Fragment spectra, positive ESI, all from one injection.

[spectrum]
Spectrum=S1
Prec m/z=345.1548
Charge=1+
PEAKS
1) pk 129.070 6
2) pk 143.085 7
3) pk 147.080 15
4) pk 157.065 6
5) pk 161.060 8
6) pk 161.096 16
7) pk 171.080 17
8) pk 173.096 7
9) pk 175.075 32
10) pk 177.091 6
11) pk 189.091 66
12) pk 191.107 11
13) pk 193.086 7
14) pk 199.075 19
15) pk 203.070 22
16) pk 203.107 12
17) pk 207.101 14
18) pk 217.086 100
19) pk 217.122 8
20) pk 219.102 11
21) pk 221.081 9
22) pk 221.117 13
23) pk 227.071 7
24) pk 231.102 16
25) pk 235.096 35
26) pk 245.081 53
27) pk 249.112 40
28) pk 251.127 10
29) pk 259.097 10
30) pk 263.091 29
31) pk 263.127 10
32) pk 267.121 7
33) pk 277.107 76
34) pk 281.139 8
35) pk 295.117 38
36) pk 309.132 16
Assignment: Likely formula C16H24O8 ([M+H]+, ion C16H25O8+). Class: Carboxylic acids and derivatives. Confidence 0.99. Observed at 352 s.
Peaks:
  129.070 = C10H9+
  143.085 = C11H11+
  147.080 = C10H11O+
  157.065 = C11H9O+
  161.060 = C10H9O2+
  161.096 = C11H13O+
  171.080 = C12H11O+
  173.096 = C12H13O+
  175.075 = C11H11O2+
  177.091 = C11H13O2+
  189.091 = C12H13O2+
  191.107 = C12H15O2+
  193.086 = C11H13O3+
  199.075 = C13H11O2+
  203.107 = C13H15O2+
  207.101 = C12H15O3+
  217.086 = C13H13O3+
  217.122 = C14H17O2+
  219.102 = C13H15O3+
  221.117 = C13H17O3+
  227.071 = C14H11O3+
  231.102 = C14H15O3+
  235.096 = C13H15O4+
  245.081 = C14H13O4+
  249.112 = C14H17O4+
  251.127 = C14H19O4+
  259.097 = C15H15O4+
  263.091 = C14H15O5+
  263.127 = C15H19O4+
  277.107 = C15H17O5+
  281.139 = C15H21O5+
  295.117 = C15H19O6+
  309.132 = C16H21O6+

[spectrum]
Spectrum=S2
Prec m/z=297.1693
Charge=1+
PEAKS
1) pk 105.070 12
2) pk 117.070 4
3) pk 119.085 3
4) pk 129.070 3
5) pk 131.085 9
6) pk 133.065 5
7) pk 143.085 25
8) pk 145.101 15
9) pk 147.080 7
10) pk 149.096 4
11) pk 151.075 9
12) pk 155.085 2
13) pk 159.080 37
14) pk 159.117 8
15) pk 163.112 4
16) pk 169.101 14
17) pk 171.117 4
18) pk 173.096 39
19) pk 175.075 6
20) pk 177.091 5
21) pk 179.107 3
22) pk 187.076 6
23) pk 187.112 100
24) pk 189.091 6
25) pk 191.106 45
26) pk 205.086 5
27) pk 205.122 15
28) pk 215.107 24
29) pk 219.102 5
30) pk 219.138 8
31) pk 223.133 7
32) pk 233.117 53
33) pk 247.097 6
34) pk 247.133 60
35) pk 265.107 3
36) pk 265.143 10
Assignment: Likely formula C16H24O5 ([M+H]+, ion C16H25O5+). Confidence 0.90. Observed at 354 s.
Peaks:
  105.070 = C8H9+
  117.070 = C9H9+
  131.085 = C10H11+
  133.065 = C9H9O+
  143.085 = C11H11+
  145.101 = C11H13+
  147.080 = C10H11O+
  151.075 = C9H11O2+
  159.080 = C11H11O+
  159.117 = C12H15+
  163.112 = C11H15O+
  169.101 = C13H13+
  177.091 = C11H13O2+
  187.112 = C13H15O+
  191.106 = C12H15O2+
  205.122 = C13H17O2+
  215.107 = C14H15O2+
  219.102 = C13H15O3+
  219.138 = C14H19O2+
  223.133 = C13H19O3+
  233.117 = C14H17O3+
  247.133 = C15H19O3+
  265.143 = C15H21O4+

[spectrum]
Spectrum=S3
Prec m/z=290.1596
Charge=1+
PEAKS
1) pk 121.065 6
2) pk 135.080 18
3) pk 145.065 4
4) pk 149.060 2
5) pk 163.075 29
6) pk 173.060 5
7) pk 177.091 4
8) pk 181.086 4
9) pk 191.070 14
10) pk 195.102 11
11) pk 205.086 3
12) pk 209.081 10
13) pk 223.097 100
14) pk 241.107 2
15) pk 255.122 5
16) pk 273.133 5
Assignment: Likely formula C13H20O6 ([M+NH4]+, ion C13H24NO6+). Confidence 0.95. Observed at 360 s.
Peaks:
  121.065 = C8H9O+
  135.080 = C9H11O+
  163.075 = C10H11O2+
  173.060 = C11H9O2+
  191.070 = C11H11O3+
  195.102 = C11H15O3+
  209.081 = C11H13O4+
  223.097 = C12H15O4+
  255.122 = C13H19O5+
  273.133 = C13H21O6+

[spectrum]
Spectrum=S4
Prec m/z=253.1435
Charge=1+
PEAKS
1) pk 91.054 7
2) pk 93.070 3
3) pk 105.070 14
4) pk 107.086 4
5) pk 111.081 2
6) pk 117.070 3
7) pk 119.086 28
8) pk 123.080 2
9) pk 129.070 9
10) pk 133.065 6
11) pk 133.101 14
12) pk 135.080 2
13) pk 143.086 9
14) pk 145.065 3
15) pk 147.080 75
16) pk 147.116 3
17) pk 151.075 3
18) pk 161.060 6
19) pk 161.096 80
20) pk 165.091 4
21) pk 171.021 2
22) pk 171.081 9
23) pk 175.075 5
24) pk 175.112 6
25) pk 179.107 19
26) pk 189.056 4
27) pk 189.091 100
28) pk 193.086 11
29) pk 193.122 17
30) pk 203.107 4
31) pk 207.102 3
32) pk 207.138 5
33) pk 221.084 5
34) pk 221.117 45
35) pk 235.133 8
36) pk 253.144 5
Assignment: Composition C14H21O4+; not identified further. Confidence 1.00. Observed at 360 s.
Peaks:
  91.054 = C7H7+
  105.070 = C8H9+
  119.086 = C9H11+
  129.070 = C10H9+
  133.065 = C9H9O+
  133.101 = C10H13+
  143.086 = C11H11+
  147.080 = C10H11O+
  161.096 = C11H13O+
  171.081 = C12H11O+
  175.075 = C11H11O2+
  175.112 = C12H15O+
  179.107 = C11H15O2+
  189.091 = C12H13O2+
  193.086 = C11H13O3+
  193.122 = C12H17O2+
  203.107 = C13H15O2+
  207.138 = C13H19O2+
  221.117 = C13H17O3+
  235.133 = C14H19O3+
  253.144 = precursor

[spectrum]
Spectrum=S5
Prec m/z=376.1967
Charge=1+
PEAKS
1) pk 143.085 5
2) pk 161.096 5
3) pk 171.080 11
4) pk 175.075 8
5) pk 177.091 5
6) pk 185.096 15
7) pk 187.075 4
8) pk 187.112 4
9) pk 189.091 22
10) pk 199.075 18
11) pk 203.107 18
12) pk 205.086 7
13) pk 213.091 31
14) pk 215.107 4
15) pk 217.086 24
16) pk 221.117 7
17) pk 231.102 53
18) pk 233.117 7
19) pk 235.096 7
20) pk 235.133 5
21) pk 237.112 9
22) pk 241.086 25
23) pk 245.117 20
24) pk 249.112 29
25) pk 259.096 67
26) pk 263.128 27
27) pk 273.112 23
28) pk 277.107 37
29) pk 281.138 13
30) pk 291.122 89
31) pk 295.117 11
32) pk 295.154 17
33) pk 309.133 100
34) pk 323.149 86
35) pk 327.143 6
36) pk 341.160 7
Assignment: Likely formula C17H26O8 ([M+NH4]+, ion C17H30NO8+). Confidence 0.98. Observed at 354 s.
Peaks:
  143.085 = C11H11+
  161.096 = C11H13O+
  171.080 = C12H11O+
  175.075 = C11H11O2+
  177.091 = C11H13O2+
  185.096 = C13H13O+
  187.075 = C12H11O2+
  187.112 = C13H15O+
  189.091 = C12H13O2+
  199.075 = C13H11O2+
  203.107 = C13H15O2+
  205.086 = C12H13O3+
  213.091 = C14H13O2+
  215.107 = C14H15O2+
  231.102 = C14H15O3+
  233.117 = C14H17O3+
  235.133 = C14H19O3+
  245.117 = C15H17O3+
  249.112 = C14H17O4+
  259.096 = C15H15O4+
  263.128 = C15H19O4+
  273.112 = C16H17O4+
  277.107 = C15H17O5+
  281.138 = C15H21O5+
  291.122 = C16H19O5+
  295.117 = C15H19O6+
  295.154 = C16H23O5+
  309.133 = C16H21O6+
  323.149 = C17H23O6+
  327.143 = C16H23O7+
  341.160 = C17H25O7+

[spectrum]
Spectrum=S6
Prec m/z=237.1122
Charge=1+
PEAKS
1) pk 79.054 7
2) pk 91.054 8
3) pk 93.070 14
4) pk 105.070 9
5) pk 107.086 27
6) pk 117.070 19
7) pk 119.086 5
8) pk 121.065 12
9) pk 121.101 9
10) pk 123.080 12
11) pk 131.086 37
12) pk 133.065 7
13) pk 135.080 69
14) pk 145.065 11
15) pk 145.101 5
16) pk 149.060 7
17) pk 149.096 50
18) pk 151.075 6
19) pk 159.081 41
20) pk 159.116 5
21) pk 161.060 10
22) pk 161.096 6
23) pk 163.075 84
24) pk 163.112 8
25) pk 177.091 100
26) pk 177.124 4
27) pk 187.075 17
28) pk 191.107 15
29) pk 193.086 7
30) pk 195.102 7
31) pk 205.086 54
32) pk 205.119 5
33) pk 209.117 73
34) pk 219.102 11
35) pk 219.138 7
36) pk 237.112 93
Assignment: Composition C13H17O4+; not identified further. Confidence 1.00. Observed at 359 s.
Peaks:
  79.054 = C6H7+
  91.054 = C7H7+
  93.070 = C7H9+
  105.070 = C8H9+
  107.086 = C8H11+
  117.070 = C9H9+
  119.086 = C9H11+
  121.065 = C8H9O+
  121.101 = C9H13+
  123.080 = C8H11O+
  131.086 = C10H11+
  133.065 = C9H9O+
  135.080 = C9H11O+
  145.065 = C10H9O+
  145.101 = C11H13+
  149.060 = C9H9O2+
  149.096 = C10H13O+
  151.075 = C9H11O2+
  159.081 = C11H11O+
  159.116 = C12H15+
  161.060 = C10H9O2+
  161.096 = C11H13O+
  163.075 = C10H11O2+
  163.112 = C11H15O+
  177.091 = C11H13O2+
  187.075 = C12H11O2+
  191.107 = C12H15O2+
  193.086 = C11H13O3+
  195.102 = C11H15O3+
  205.086 = C12H13O3+
  209.117 = C12H17O3+
  219.102 = C13H15O3+
  237.112 = precursor

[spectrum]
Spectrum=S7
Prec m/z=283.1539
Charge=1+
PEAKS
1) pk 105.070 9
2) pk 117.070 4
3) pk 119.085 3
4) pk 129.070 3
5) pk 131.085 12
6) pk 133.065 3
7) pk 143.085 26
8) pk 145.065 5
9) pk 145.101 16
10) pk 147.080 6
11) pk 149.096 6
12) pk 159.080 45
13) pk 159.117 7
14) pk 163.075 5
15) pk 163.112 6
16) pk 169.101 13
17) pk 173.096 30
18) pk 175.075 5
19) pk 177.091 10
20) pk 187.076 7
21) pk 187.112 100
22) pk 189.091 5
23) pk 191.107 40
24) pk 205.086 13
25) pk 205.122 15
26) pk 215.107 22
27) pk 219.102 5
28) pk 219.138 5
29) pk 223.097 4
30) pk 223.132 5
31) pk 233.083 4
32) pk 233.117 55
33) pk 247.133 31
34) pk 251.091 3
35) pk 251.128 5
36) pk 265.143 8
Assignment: Composition C15H23O5+; not identified further. Confidence 1.00. Observed at 346 s.
Peaks:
  105.070 = C8H9+
  117.070 = C9H9+
  131.085 = C10H11+
  143.085 = C11H11+
  145.065 = C10H9O+
  145.101 = C11H13+
  147.080 = C10H11O+
  149.096 = C10H13O+
  159.117 = C12H15+
  163.075 = C10H11O2+
  163.112 = C11H15O+
  169.101 = C13H13+
  173.096 = C12H13O+
  177.091 = C11H13O2+
  187.076 = C12H11O2+
  187.112 = C13H15O+
  189.091 = C12H13O2+
  191.107 = C12H15O2+
  205.086 = C12H13O3+
  205.122 = C13H17O2+
  215.107 = C14H15O2+
  219.102 = C13H15O3+
  219.138 = C14H19O2+
  223.132 = C13H19O3+
  233.117 = C14H17O3+
  247.133 = C15H19O3+
  251.128 = C14H19O4+
  265.143 = C15H21O4+

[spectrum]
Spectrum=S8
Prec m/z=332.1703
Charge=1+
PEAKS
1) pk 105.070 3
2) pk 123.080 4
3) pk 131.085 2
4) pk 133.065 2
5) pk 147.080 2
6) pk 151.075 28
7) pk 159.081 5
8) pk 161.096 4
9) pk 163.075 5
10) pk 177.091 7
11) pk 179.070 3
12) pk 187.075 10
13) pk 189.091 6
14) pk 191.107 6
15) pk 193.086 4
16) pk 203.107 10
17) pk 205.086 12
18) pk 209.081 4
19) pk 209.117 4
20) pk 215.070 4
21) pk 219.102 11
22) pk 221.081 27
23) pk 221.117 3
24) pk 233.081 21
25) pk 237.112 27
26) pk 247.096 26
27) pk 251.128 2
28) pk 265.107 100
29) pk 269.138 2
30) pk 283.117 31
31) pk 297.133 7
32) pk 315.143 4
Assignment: Likely formula C15H22O7 ([M+NH4]+, ion C15H26NO7+). Confidence 0.98. Observed at 360 s.
Peaks:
  123.080 = C8H11O+
  151.075 = C9H11O2+
  159.081 = C11H11O+
  161.096 = C11H13O+
  163.075 = C10H11O2+
  177.091 = C11H13O2+
  187.075 = C12H11O2+
  189.091 = C12H13O2+
  191.107 = C12H15O2+
  203.107 = C13H15O2+
  205.086 = C12H13O3+
  215.070 = C13H11O3+
  219.102 = C13H15O3+
  221.081 = C12H13O4+
  233.081 = C13H13O4+
  237.112 = C13H17O4+
  247.096 = C14H15O4+
  265.107 = C14H17O5+
  283.117 = C14H19O6+
  297.133 = C15H21O6+

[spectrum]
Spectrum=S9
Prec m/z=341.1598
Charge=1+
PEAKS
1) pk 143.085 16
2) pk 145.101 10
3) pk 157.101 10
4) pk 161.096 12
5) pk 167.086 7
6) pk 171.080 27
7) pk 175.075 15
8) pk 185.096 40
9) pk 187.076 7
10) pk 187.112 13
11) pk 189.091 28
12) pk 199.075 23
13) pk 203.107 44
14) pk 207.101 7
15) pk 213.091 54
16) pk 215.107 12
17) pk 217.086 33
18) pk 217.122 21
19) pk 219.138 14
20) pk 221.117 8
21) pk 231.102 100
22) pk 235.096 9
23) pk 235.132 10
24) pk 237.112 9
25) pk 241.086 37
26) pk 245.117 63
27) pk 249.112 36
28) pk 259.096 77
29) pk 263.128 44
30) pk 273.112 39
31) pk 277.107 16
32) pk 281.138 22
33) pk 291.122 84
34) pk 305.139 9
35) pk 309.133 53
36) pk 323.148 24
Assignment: Likely formula C17H24O7 ([M+H]+, ion C17H25O7+). Confidence 0.97. Observed at 356 s.
Peaks:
  143.085 = C11H11+
  145.101 = C11H13+
  157.101 = C12H13+
  161.096 = C11H13O+
  167.086 = C13H11+
  171.080 = C12H11O+
  175.075 = C11H11O2+
  185.096 = C13H13O+
  187.076 = C12H11O2+
  187.112 = C13H15O+
  189.091 = C12H13O2+
  203.107 = C13H15O2+
  207.101 = C12H15O3+
  213.091 = C14H13O2+
  215.107 = C14H15O2+
  217.122 = C14H17O2+
  219.138 = C14H19O2+
  221.117 = C13H17O3+
  231.102 = C14H15O3+
  235.096 = C13H15O4+
  235.132 = C14H19O3+
  237.112 = C13H17O4+
  241.086 = C15H13O3+
  245.117 = C15H17O3+
  249.112 = C14H17O4+
  259.096 = C15H15O4+
  263.128 = C15H19O4+
  273.112 = C16H17O4+
  277.107 = C15H17O5+
  281.138 = C15H21O5+
  291.122 = C16H19O5+
  305.139 = C17H21O5+
  309.133 = C16H21O6+
  323.148 = C17H23O6+

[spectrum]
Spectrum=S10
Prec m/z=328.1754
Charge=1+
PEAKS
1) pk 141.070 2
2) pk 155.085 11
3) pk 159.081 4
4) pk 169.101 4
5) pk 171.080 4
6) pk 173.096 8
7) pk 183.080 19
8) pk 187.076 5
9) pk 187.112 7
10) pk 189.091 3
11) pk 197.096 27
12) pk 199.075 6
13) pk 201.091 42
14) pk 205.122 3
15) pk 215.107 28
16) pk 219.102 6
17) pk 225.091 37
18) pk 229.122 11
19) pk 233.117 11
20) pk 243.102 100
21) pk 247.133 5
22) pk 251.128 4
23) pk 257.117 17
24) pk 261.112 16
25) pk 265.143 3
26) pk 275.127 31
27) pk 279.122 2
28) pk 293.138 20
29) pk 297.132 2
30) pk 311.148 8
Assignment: Likely formula C16H22O6 ([M+NH4]+, ion C16H26NO6+). Confidence 1.00. Observed at 359 s.
Peaks:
  155.085 = C12H11+
  159.081 = C11H11O+
  169.101 = C13H13+
  173.096 = C12H13O+
  183.080 = C13H11O+
  187.112 = C13H15O+
  197.096 = C14H13O+
  199.075 = C13H11O2+
  201.091 = C13H13O2+
  215.107 = C14H15O2+
  219.102 = C13H15O3+
  225.091 = C15H13O2+
  229.122 = C15H17O2+
  233.117 = C14H17O3+
  243.102 = C15H15O3+
  247.133 = C15H19O3+
  251.128 = C14H19O4+
  257.117 = C16H17O3+
  261.112 = C15H17O4+
  275.127 = C16H19O4+
  293.138 = C16H21O5+
  311.148 = C16H23O6+

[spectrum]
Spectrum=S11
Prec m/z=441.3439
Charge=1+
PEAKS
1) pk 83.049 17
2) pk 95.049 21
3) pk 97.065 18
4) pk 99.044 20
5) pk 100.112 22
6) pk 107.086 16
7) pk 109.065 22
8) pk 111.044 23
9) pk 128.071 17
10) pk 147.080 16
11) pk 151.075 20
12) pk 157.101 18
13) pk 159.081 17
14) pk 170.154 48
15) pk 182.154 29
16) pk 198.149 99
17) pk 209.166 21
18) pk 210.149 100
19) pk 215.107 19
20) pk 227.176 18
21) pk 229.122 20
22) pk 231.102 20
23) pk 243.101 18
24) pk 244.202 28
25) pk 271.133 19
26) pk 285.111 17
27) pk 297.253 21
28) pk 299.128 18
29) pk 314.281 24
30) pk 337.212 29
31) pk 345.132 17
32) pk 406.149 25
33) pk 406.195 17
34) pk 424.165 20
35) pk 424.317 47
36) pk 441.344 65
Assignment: Likely formula C23H44N4O4 ([M+H]+, ion C23H45N4O4+). Confidence 0.92. Observed at 350 s.
Peaks:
  83.049 = C5H7O+
  95.049 = C6H7O+
  97.065 = C6H9O+
  99.044 = C5H7O2+
  100.112 = C6H14N+
  107.086 = C8H11+
  109.065 = C7H9O+
  111.044 = C6H7O2+
  128.071 = C6H10NO2+
  147.080 = C10H11O+
  151.075 = C9H11O2+
  157.101 = C12H13+
  159.081 = C11H11O+
  170.154 = C10H20NO+
  182.154 = C11H20NO+
  198.149 = C11H20NO2+
  209.166 = C12H21N2O+
  210.149 = C12H20NO2+
  215.107 = C14H15O2+
  227.176 = C12H23N2O2+
  229.122 = C15H17O2+
  231.102 = C14H15O3+
  244.202 = C12H26N3O2+
  297.253 = C17H33N2O2+
  314.281 = C17H36N3O2+
  424.317 = C23H42N3O4+
  441.344 = precursor

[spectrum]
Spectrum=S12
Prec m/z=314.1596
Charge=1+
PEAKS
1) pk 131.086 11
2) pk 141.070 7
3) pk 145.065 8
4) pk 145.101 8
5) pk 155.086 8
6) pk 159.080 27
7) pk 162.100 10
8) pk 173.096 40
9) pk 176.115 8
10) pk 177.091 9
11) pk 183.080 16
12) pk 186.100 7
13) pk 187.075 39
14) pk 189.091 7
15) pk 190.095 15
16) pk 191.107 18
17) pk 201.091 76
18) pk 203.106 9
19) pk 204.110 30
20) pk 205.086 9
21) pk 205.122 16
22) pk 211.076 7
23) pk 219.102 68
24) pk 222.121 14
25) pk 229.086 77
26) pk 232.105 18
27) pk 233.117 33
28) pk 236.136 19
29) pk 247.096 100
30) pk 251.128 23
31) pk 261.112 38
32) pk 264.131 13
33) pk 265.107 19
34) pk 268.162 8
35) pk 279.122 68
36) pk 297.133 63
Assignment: Likely formula C15H20O6 ([M+NH4]+, ion C15H24NO6+). Confidence 0.98. Observed at 351 s.
Peaks:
  131.086 = C10H11+
  141.070 = C11H9+
  145.065 = C10H9O+
  145.101 = C11H13+
  155.086 = C12H11+
  159.080 = C11H11O+
  173.096 = C12H13O+
  177.091 = C11H13O2+
  183.080 = C13H11O+
  187.075 = C12H11O2+
  189.091 = C12H13O2+
  191.107 = C12H15O2+
  201.091 = C13H13O2+
  203.106 = C13H15O2+
  205.086 = C12H13O3+
  205.122 = C13H17O2+
  211.076 = C14H11O2+
  219.102 = C13H15O3+
  229.086 = C14H13O3+
  233.117 = C14H17O3+
  247.096 = C14H15O4+
  251.128 = C14H19O4+
  261.112 = C15H17O4+
  265.107 = C14H17O5+
  279.122 = C15H19O5+
  297.133 = C15H21O6+

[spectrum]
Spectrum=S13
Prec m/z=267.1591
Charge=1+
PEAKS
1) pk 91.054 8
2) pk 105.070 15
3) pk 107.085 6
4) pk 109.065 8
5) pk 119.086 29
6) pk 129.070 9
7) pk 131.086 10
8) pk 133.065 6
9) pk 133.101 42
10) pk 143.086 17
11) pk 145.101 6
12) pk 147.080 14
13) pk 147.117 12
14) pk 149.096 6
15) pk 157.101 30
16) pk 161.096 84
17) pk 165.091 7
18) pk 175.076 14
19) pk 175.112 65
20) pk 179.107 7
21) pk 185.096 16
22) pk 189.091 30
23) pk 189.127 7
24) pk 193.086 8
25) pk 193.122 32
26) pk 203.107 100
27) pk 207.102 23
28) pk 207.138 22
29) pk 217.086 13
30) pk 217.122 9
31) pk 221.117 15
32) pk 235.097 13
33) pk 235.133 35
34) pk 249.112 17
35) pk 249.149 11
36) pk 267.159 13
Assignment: Composition C15H23O4+; not identified further. Confidence 1.00. Observed at 351 s.
Peaks:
  91.054 = C7H7+
  105.070 = C8H9+
  107.085 = C8H11+
  109.065 = C7H9O+
  119.086 = C9H11+
  129.070 = C10H9+
  131.086 = C10H11+
  133.065 = C9H9O+
  133.101 = C10H13+
  143.086 = C11H11+
  145.101 = C11H13+
  147.080 = C10H11O+
  147.117 = C11H15+
  149.096 = C10H13O+
  157.101 = C12H13+
  161.096 = C11H13O+
  165.091 = C10H13O2+
  175.112 = C12H15O+
  179.107 = C11H15O2+
  185.096 = C13H13O+
  189.091 = C12H13O2+
  189.127 = C13H17O+
  193.086 = C11H13O3+
  193.122 = C12H17O2+
  203.107 = C13H15O2+
  207.102 = C12H15O3+
  207.138 = C13H19O2+
  217.122 = C14H17O2+
  221.117 = C13H17O3+
  235.133 = C14H19O3+
  249.149 = C15H21O3+
  267.159 = precursor

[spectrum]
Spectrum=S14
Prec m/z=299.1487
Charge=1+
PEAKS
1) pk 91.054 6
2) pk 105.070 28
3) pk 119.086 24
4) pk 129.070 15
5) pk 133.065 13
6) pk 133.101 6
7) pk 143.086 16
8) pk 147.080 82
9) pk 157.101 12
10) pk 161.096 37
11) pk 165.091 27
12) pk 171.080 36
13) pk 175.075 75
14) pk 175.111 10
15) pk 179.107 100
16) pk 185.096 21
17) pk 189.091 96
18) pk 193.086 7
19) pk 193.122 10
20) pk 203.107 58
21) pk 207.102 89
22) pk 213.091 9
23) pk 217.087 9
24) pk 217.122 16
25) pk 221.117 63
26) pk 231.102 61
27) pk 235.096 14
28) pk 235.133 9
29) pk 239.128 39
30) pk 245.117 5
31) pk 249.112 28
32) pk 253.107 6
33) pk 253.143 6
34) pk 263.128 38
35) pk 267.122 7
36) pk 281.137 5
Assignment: Composition C15H23O6+; not identified further. Confidence 1.00. Observed at 361 s.
Peaks:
  91.054 = C7H7+
  105.070 = C8H9+
  119.086 = C9H11+
  129.070 = C10H9+
  133.065 = C9H9O+
  133.101 = C10H13+
  143.086 = C11H11+
  147.080 = C10H11O+
  157.101 = C12H13+
  161.096 = C11H13O+
  165.091 = C10H13O2+
  171.080 = C12H11O+
  175.111 = C12H15O+
  179.107 = C11H15O2+
  185.096 = C13H13O+
  189.091 = C12H13O2+
  193.086 = C11H13O3+
  193.122 = C12H17O2+
  203.107 = C13H15O2+
  207.102 = C12H15O3+
  213.091 = C14H13O2+
  217.087 = C13H13O3+
  217.122 = C14H17O2+
  221.117 = C13H17O3+
  231.102 = C14H15O3+
  235.096 = C13H15O4+
  235.133 = C14H19O3+
  239.128 = C13H19O4+
  245.117 = C15H17O3+
  249.112 = C14H17O4+
  253.107 = C13H17O5+
  253.143 = C14H21O4+
  263.128 = C15H19O4+
  267.122 = C14H19O5+
  281.137 = C15H21O5+

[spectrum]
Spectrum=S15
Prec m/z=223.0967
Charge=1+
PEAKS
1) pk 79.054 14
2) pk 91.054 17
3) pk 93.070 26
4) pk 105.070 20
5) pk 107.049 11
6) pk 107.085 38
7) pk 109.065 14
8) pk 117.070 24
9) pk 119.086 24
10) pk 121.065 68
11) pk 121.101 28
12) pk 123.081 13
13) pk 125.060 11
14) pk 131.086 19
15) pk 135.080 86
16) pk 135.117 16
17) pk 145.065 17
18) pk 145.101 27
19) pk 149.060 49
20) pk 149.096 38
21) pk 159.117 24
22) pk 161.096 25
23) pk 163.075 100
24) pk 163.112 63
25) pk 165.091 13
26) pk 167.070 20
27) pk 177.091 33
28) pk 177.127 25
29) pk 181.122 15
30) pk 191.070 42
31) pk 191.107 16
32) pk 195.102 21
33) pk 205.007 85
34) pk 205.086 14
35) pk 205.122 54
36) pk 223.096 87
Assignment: Composition C12H15O4+; not identified further. Confidence 1.00. Observed at 357 s.
Peaks:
  79.054 = C6H7+
  91.054 = C7H7+
  93.070 = C7H9+
  105.070 = C8H9+
  107.049 = C7H7O+
  107.085 = C8H11+
  109.065 = C7H9O+
  117.070 = C9H9+
  119.086 = C9H11+
  121.065 = C8H9O+
  121.101 = C9H13+
  123.081 = C8H11O+
  125.060 = C7H9O2+
  131.086 = C10H11+
  135.080 = C9H11O+
  135.117 = C10H15+
  145.065 = C10H9O+
  145.101 = C11H13+
  149.060 = C9H9O2+
  149.096 = C10H13O+
  161.096 = C11H13O+
  163.075 = C10H11O2+
  165.091 = C10H13O2+
  167.070 = C9H11O3+
  177.091 = C11H13O2+
  191.070 = C11H11O3+
  195.102 = C11H15O3+
  205.086 = C12H13O3+
  223.096 = precursor

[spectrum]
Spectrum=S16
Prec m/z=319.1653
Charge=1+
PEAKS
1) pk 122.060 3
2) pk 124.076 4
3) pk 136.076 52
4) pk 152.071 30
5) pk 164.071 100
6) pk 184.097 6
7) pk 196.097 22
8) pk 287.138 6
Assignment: Likely formula C17H22N2O4 ([M+H]+, ion C17H23N2O4+). Confidence 0.92. Observed at 353 s.
Peaks:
  124.076 = C7H10NO+
  136.076 = C8H10NO+
  152.071 = C8H10NO2+
  164.071 = C9H10NO2+
  184.097 = C9H14NO3+
  196.097 = C10H14NO3+
  287.138 = C16H19N2O3+

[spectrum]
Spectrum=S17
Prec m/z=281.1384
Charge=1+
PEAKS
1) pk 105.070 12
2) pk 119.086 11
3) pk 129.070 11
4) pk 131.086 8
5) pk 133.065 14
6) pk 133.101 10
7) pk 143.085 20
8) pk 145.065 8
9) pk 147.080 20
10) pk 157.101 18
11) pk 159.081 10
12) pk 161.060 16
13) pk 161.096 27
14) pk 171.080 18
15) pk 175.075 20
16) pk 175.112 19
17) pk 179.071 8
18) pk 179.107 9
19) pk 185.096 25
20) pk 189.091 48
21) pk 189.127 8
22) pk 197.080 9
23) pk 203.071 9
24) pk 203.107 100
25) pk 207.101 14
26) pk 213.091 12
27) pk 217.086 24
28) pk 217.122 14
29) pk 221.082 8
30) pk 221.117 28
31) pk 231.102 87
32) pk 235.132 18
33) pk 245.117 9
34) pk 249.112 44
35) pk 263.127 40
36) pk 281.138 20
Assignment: Composition C15H21O5+; not identified further. Confidence 1.00. Observed at 350 s.
Peaks:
  105.070 = C8H9+
  119.086 = C9H11+
  129.070 = C10H9+
  131.086 = C10H11+
  133.065 = C9H9O+
  133.101 = C10H13+
  143.085 = C11H11+
  145.065 = C10H9O+
  147.080 = C10H11O+
  157.101 = C12H13+
  159.081 = C11H11O+
  161.060 = C10H9O2+
  161.096 = C11H13O+
  171.080 = C12H11O+
  175.075 = C11H11O2+
  175.112 = C12H15O+
  179.071 = C10H11O3+
  179.107 = C11H15O2+
  185.096 = C13H13O+
  189.091 = C12H13O2+
  189.127 = C13H17O+
  197.080 = C10H13O4+
  203.071 = C12H11O3+
  203.107 = C13H15O2+
  207.101 = C12H15O3+
  213.091 = C14H13O2+
  217.086 = C13H13O3+
  217.122 = C14H17O2+
  221.117 = C13H17O3+
  231.102 = C14H15O3+
  235.132 = C14H19O3+
  245.117 = C15H17O3+
  249.112 = C14H17O4+
  263.127 = C15H19O4+
  281.138 = precursor

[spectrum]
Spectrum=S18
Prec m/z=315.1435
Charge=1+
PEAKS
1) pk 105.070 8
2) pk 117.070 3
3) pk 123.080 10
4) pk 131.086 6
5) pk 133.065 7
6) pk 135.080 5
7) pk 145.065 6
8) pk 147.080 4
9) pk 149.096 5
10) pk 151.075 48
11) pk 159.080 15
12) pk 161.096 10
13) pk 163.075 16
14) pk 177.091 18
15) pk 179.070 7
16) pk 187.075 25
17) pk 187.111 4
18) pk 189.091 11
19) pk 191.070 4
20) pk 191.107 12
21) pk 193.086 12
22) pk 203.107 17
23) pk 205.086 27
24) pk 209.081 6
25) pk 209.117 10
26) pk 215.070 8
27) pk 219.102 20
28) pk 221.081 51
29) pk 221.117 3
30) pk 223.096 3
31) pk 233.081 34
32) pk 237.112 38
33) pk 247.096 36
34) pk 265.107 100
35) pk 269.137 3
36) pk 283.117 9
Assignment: Likely formula C15H22O7 ([M+H]+, ion C15H23O7+). Confidence 0.96. Observed at 360 s.
Peaks:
  105.070 = C8H9+
  123.080 = C8H11O+
  131.086 = C10H11+
  133.065 = C9H9O+
  135.080 = C9H11O+
  145.065 = C10H9O+
  149.096 = C10H13O+
  151.075 = C9H11O2+
  159.080 = C11H11O+
  161.096 = C11H13O+
  163.075 = C10H11O2+
  177.091 = C11H13O2+
  179.070 = C10H11O3+
  187.075 = C12H11O2+
  189.091 = C12H13O2+
  191.107 = C12H15O2+
  193.086 = C11H13O3+
  203.107 = C13H15O2+
  205.086 = C12H13O3+
  209.081 = C11H13O4+
  209.117 = C12H17O3+
  215.070 = C13H11O3+
  219.102 = C13H15O3+
  221.081 = C12H13O4+
  233.081 = C13H13O4+
  237.112 = C13H17O4+
  247.096 = C14H15O4+
  265.107 = C14H17O5+
  283.117 = C14H19O6+

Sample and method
Source given for the study: environmental samples
Instrument: Q Exactive
Sample: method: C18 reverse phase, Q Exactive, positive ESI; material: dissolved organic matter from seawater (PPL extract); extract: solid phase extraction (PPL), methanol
Data set: Lab ETNP 2017 and 2018
